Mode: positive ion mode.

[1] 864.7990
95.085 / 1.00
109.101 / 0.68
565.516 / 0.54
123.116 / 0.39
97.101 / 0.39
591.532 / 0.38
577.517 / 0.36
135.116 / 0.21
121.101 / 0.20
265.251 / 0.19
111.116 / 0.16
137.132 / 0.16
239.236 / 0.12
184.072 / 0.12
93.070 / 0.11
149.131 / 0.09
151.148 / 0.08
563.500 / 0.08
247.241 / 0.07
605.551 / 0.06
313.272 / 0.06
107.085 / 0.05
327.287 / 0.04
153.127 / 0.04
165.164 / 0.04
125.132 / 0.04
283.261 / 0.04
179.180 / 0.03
triacylglycerol; TG 51:1; C54H102O6; [M+NH4]+. Sum composition; the individual chains are not resolved. Retention time: 69.5 min.
Assigned peaks: m/z 93.070 C7H9+; m/z 95.085 C7H11+; m/z 97.101 C7H13+; m/z 107.085 C8H11+; m/z 109.101 C8H13+; m/z 111.116 C8H15+; m/z 121.101 C9H13+; m/z 123.116 C9H15+; m/z 135.116 C10H15+; m/z 137.132 C10H17+; m/z 149.131 C11H17+; m/z 151.148 C11H19+; m/z 153.127 C10H17O+; m/z 239.236 C16H31O+; m/z 247.241 C18H31+; m/z 265.251 C18H33O+; m/z 313.272 C19H37O3+; m/z 327.287 C20H39O3+; m/z 563.500 C36H67O4+; m/z 565.516 C36H69O4+; m/z 577.517 C37H69O4+; m/z 591.532 C38H71O4+

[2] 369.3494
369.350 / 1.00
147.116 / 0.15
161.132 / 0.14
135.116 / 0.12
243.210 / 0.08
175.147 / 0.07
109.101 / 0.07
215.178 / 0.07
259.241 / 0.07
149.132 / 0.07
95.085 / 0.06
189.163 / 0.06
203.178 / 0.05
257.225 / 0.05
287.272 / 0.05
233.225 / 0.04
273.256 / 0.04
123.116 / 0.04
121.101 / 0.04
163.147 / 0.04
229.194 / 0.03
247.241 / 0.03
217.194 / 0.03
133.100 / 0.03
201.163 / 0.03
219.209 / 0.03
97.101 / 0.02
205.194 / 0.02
Ion formula C27H45+; adduct and structure open. Class: Steroids and steroid derivatives. Confidence 1.00. Retention time: 70.9 min.
Assigned peaks: m/z 95.085 C7H11+; m/z 97.101 C7H13+; m/z 109.101 C8H13+; m/z 121.101 C9H13+; m/z 123.116 C9H15+; m/z 133.100 C10H13+; m/z 135.116 C10H15+; m/z 147.116 C11H15+; m/z 149.132 C11H17+; m/z 161.132 C12H17+; m/z 163.147 C12H19+; m/z 175.147 C13H19+; m/z 189.163 C14H21+; m/z 201.163 C15H21+; m/z 203.178 C15H23+; m/z 205.194 C15H25+; m/z 215.178 C16H23+; m/z 217.194 C16H25+; m/z 219.209 C16H27+; m/z 229.194 C17H25+; m/z 233.225 C17H29+; m/z 243.210 C18H27+; m/z 247.241 C18H31+; m/z 257.225 C19H29+; m/z 259.241 C19H31+; m/z 273.256 C20H33+ (C7H12 lost); m/z 287.272 C21H35+ (C6H10 lost); m/z 369.350 C27H45+ (precursor)

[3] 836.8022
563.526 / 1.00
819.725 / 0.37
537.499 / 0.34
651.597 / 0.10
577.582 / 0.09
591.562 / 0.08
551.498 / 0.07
Ion formula C53H106NO5+; adduct and structure open. Confidence 0.92. Retention time: 71.1 min.
Assigned peaks: m/z 551.498 C35H67O4+

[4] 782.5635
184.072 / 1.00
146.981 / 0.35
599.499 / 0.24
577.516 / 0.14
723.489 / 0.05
Ion formula C42H82NNaO8P+; adduct and structure open. Class: Glycerophospholipids. Confidence 0.97. Retention time: 82.3 min.
Assigned peaks: m/z 146.981 C2H5NaO4P+; m/z 723.489 C39H73NaO8P+ (C3H9N lost)

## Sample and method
Species: Homo sapiens
Acquired on: LTQ Orbitrap Velos
Study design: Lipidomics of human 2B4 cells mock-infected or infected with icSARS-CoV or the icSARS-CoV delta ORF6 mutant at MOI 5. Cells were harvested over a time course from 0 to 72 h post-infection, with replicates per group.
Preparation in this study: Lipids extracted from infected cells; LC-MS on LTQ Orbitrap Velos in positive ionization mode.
Strain: 2B4
Material: cells
Treatment: icSARS-CoV infection
Time: 48 h post-infection
Method: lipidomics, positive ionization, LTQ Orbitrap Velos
Dose: MOI 5
Data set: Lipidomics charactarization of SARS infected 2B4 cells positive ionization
Keywords: proteomics
